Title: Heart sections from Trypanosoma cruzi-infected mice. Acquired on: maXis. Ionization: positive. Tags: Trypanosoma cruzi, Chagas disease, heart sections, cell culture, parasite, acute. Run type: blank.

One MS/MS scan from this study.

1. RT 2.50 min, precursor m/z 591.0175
strong (>30%): 307.0052 309.0004
medium (5-30%): 92.0518 [C3H10NS+] 105.0462 108.0460 110.0587 132.0178 156.0127 239.1450 286.0327 301.0787 304.0699 308.0005 325.0125 327.0071 343.9892 358.9879 377.0042
weak (<5%): 130.0008 178.1157 205.0003 448.2744
Annotation: Ion formula C20H18Cl2N8NaO4S2+; adduct and structure open. This ion alone may not settle the call. (p = 0.96)
